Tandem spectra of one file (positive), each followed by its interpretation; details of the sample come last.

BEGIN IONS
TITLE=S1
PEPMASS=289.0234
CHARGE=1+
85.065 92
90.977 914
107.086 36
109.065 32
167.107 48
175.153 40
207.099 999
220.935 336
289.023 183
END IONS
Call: No confident match or formula. Retention time: 6.1 min.

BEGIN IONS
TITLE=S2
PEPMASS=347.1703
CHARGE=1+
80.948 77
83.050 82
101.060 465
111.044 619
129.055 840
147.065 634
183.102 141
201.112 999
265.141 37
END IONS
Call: Ion C16H27O8+, likely [M+H]+ of C16H26O8; structure open. Retention time: 6.3 min.
Candidates for C16H26O8 [M+H]+, with the chance of each: 6-[4-(5-carboxypentanoyloxy)butoxy]-6-oxohexanoic acid, O=C(O)CCCCC(=O)OCCCCOC(=O)CCCCC(=O)O, p=0.46; 6-[3-(5-carboxypentanoyloxy)butoxy]-6-oxohexanoic acid, CC(CCOC(=O)CCCCC(=O)O)OC(=O)CCCCC(=O)O, p=0.15; CC(COC(=O)CCCCC(=O)O)COC(=O)CCCCC(=O)O, p=0.05; something else, p=0.34
Assigned peaks: 201.112 = C10H17O4+; 183.102 = C10H15O3+; 147.065 = C6H11O4+; 129.055 = C6H9O3+; 111.044 = C6H7O2+; 101.060 = C5H9O2+; 83.050 = C5H7O+

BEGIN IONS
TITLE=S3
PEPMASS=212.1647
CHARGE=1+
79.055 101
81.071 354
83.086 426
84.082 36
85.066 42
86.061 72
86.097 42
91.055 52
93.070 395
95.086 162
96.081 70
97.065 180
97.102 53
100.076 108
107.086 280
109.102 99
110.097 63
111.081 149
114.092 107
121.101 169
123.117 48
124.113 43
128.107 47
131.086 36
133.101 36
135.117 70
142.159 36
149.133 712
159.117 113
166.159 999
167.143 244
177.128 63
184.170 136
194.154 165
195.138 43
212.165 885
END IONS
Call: Ion formula C12H22NO2+; adduct and structure open. Retention time: 6.4 min.
Assigned peaks: 212.165 = precursor; 195.138 = C12H19O2+; 194.154 = C12H20NO+; 184.170 = C11H22NO+; 177.128 = C12H17O+; 167.143 = C11H19O+; 166.159 = C11H20N+; 159.117 = C12H15+; 149.133 = C11H17+; 135.117 = C10H15+; 128.107 = C7H14NO+; 124.113 = C8H14N+; 123.117 = C9H15+; 121.101 = C9H13+; 114.092 = C6H12NO+; 111.081 = C7H11O+; 110.097 = C7H12N+; 109.102 = C8H13+; 107.086 = C8H11+; 100.076 = C5H10NO+; 97.102 = C7H13+; 97.065 = C6H9O+; 96.081 = C6H10N+; 95.086 = C7H11+; 93.070 = C7H9+; 91.055 = C7H7+; 86.097 = C5H12N+; 86.061 = C4H8NO+; 85.066 = C5H9O+; 83.086 = C6H11+; 81.071 = C6H9+; 79.055 = C6H7+

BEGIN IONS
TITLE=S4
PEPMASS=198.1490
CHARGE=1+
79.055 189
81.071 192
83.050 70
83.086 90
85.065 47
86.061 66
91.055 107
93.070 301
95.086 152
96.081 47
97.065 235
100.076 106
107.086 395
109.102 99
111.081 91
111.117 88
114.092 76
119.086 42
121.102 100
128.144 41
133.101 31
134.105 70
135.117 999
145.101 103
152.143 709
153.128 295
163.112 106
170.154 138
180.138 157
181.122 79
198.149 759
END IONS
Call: Ion formula C11H20NO2+; adduct and structure open. Retention time: 5.8 min.
Assigned peaks: 198.149 = precursor; 181.122 = C11H17O2+; 180.138 = C11H18NO+; 170.154 = C10H20NO+; 163.112 = C11H15O+; 153.128 = C10H17O+; 152.143 = C10H18N+; 145.101 = C11H13+; 135.117 = C10H15+; 128.144 = C8H18N+; 121.102 = C9H13+; 119.086 = C9H11+; 114.092 = C6H12NO+; 111.117 = C8H15+; 111.081 = C7H11O+; 109.102 = C8H13+; 107.086 = C8H11+; 100.076 = C5H10NO+; 97.065 = C6H9O+; 96.081 = C6H10N+; 95.086 = C7H11+; 93.070 = C7H9+; 91.055 = C7H7+; 86.061 = C4H8NO+; 85.065 = C5H9O+; 83.086 = C6H11+; 83.050 = C5H7O+; 81.071 = C6H9+; 79.055 = C6H7+

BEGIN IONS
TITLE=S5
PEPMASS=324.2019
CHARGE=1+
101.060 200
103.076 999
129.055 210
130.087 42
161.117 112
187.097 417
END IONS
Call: Ion C14H30NO7+, likely [M+NH4]+ of C14H26O7; structure open. Retention time: 6.3 min.
Assigned peaks: 161.117 = C8H17O3+; 129.055 = C6H9O3+; 103.076 = C5H11O2+; 101.060 = C5H9O2+

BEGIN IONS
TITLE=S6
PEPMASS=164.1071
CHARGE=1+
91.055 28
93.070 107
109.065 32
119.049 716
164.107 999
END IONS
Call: Ion formula C10H14NO+; adduct and structure open. Class: Benzene and substituted derivatives. Retention time: 5.8 min.
Assigned peaks: 164.107 = precursor; 119.049 = C8H7O+; 109.065 = C7H9O+; 93.070 = C7H9+

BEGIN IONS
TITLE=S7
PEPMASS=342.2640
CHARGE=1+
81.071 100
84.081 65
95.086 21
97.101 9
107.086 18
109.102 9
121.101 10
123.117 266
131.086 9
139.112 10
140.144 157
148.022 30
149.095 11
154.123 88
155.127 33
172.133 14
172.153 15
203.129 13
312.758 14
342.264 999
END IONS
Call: Ion formula C19H36NO4+; adduct and structure open. Retention time: 6.2 min.
Assigned peaks: 342.264 = precursor; 203.129 = C10H19O4+; 172.133 = C9H18NO2+; 154.123 = C9H16NO+; 140.144 = C9H18N+; 123.117 = C9H15+; 107.086 = C8H11+; 95.086 = C7H11+; 84.081 = C5H10N+; 81.071 = C6H9+

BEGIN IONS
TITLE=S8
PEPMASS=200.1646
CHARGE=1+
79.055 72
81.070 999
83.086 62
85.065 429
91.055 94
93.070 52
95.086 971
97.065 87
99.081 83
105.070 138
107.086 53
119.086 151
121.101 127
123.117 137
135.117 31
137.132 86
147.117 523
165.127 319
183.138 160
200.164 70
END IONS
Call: Ion formula C11H22NO2+; adduct and structure open. Retention time: 6.2 min.
Assigned peaks: 200.164 = precursor; 183.138 = C11H19O2+; 165.127 = C11H17O+; 147.117 = C11H15+; 137.132 = C10H17+; 123.117 = C9H15+; 121.101 = C9H13+; 119.086 = C9H11+; 107.086 = C8H11+; 105.070 = C8H9+; 99.081 = C6H11O+; 97.065 = C6H9O+; 95.086 = C7H11+; 93.070 = C7H9+; 91.055 = C7H7+; 85.065 = C5H9O+; 83.086 = C6H11+; 81.070 = C6H9+; 79.055 = C6H7+

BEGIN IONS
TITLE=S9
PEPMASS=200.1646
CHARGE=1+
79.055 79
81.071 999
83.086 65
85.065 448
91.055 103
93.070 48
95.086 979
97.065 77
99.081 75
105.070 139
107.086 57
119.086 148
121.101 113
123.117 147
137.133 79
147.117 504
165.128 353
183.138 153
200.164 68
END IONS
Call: Ion formula C11H22NO2+; adduct and structure open. Retention time: 6.2 min.
Assigned peaks: 200.164 = precursor; 183.138 = C11H19O2+; 165.128 = C11H17O+; 147.117 = C11H15+; 137.133 = C10H17+; 123.117 = C9H15+; 121.101 = C9H13+; 119.086 = C9H11+; 107.086 = C8H11+; 105.070 = C8H9+; 99.081 = C6H11O+; 97.065 = C6H9O+; 95.086 = C7H11+; 93.070 = C7H9+; 91.055 = C7H7+; 85.065 = C5H9O+; 83.086 = C6H11+; 81.071 = C6H9+; 79.055 = C6H7+

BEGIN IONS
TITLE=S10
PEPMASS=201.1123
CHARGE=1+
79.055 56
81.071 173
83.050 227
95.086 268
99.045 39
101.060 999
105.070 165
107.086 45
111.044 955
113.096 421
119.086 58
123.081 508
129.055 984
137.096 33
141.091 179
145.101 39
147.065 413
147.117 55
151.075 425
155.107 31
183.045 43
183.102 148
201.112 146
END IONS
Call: Ion formula C10H17O4+; adduct and structure open. Retention time: 5.9 min.
Assigned peaks: 201.112 = precursor; 183.102 = C10H15O3+; 151.075 = C9H11O2+; 147.065 = C6H11O4+; 141.091 = C8H13O2+; 129.055 = C6H9O3+; 123.081 = C8H11O+; 119.086 = C9H11+; 113.096 = C7H13O+; 111.044 = C6H7O2+; 107.086 = C8H11+; 105.070 = C8H9+; 101.060 = C5H9O2+; 95.086 = C7H11+; 83.050 = C5H7O+; 81.071 = C6H9+; 79.055 = C6H7+

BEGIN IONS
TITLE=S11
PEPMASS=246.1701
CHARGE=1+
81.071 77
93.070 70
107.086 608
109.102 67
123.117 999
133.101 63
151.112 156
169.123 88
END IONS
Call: Ion formula C12H24NO4+; adduct and structure open. Class: Prenol lipids. Retention time: 6.0 min.
Assigned peaks: 169.123 = C10H17O2+; 151.112 = C10H15O+; 133.101 = C10H13+; 123.117 = C9H15+; 109.102 = C8H13+; 107.086 = C8H11+; 93.070 = C7H9+; 81.071 = C6H9+

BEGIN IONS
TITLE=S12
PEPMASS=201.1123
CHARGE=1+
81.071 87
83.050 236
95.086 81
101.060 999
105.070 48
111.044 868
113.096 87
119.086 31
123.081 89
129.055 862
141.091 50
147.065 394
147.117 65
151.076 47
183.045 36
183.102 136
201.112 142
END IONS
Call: Ion formula C10H17O4+; adduct and structure open. Retention time: 6.0 min.
Assigned peaks: 201.112 = precursor; 183.102 = C10H15O3+; 151.076 = C9H11O2+; 147.065 = C6H11O4+; 141.091 = C8H13O2+; 129.055 = C6H9O3+; 123.081 = C8H11O+; 113.096 = C7H13O+; 111.044 = C6H7O2+; 105.070 = C8H9+; 101.060 = C5H9O2+; 95.086 = C7H11+; 83.050 = C5H7O+; 81.071 = C6H9+

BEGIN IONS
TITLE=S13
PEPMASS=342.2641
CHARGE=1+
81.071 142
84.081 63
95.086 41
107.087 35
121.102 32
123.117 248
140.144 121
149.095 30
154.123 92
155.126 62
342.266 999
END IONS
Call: Ion formula C19H36NO4+; adduct and structure open. Retention time: 6.1 min.
Assigned peaks: 342.266 = precursor; 154.123 = C9H16NO+; 140.144 = C9H18N+; 123.117 = C9H15+; 121.102 = C9H13+; 107.087 = C8H11+; 95.086 = C7H11+; 84.081 = C5H10N+; 81.071 = C6H9+

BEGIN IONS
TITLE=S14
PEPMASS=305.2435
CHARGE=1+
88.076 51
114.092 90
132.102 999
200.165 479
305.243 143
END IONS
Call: Ion C15H33N2O4+, likely [M+H]+ of C15H32N2O4; structure open. Class: Carboxylic acids and derivatives. Retention time: 5.8 min.
Assigned peaks: 305.243 = precursor; 200.165 = C11H22NO2+; 132.102 = C6H14NO2+; 114.092 = C6H12NO+; 88.076 = C4H10NO+

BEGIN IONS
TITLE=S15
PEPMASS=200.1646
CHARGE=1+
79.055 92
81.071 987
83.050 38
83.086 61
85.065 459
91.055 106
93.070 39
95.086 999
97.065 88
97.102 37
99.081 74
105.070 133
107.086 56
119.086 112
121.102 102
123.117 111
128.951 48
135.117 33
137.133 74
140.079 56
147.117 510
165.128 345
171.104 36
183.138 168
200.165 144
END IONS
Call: Ion formula C11H22NO2+; adduct and structure open. Retention time: 6.1 min.
Assigned peaks: 200.165 = precursor; 183.138 = C11H19O2+; 165.128 = C11H17O+; 147.117 = C11H15+; 137.133 = C10H17+; 123.117 = C9H15+; 121.102 = C9H13+; 119.086 = C9H11+; 107.086 = C8H11+; 105.070 = C8H9+; 99.081 = C6H11O+; 97.065 = C6H9O+; 95.086 = C7H11+; 91.055 = C7H7+; 85.065 = C5H9O+; 83.086 = C6H11+; 81.071 = C6H9+; 79.055 = C6H7+

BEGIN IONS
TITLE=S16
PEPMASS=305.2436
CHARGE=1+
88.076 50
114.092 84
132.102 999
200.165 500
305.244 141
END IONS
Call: Ion C15H33N2O4+, likely [M+H]+ of C15H32N2O4; structure open. Class: Carboxylic acids and derivatives. Retention time: 5.9 min.
Assigned peaks: 305.244 = precursor; 200.165 = C11H22NO2+; 132.102 = C6H14NO2+; 114.092 = C6H12NO+; 88.076 = C4H10NO+

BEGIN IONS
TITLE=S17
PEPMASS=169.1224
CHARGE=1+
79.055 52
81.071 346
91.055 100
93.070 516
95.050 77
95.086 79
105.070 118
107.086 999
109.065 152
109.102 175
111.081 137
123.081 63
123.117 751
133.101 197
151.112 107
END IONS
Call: Ion C10H17O2+, likely [M+H]+ of C10H16O2; structure open. Retention time: 5.8 min.
Assigned peaks: 151.112 = C10H15O+; 133.101 = C10H13+; 123.117 = C9H15+; 123.081 = C8H11O+; 111.081 = C7H11O+; 109.102 = C8H13+; 109.065 = C7H9O+; 107.086 = C8H11+; 105.070 = C8H9+; 95.086 = C7H11+; 95.050 = C6H7O+; 93.070 = C7H9+; 91.055 = C7H7+; 81.071 = C6H9+; 79.055 = C6H7+

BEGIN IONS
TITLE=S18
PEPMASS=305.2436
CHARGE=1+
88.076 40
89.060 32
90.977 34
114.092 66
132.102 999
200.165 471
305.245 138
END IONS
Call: Ion C15H33N2O4+, likely [M+H]+ of C15H32N2O4; structure open. Class: Carboxylic acids and derivatives. Retention time: 6.1 min.
Assigned peaks: 305.245 = precursor; 200.165 = C11H22NO2+; 132.102 = C6H14NO2+; 114.092 = C6H12NO+

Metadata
Instrument: Q Exactive
Run type: blank
Dataset: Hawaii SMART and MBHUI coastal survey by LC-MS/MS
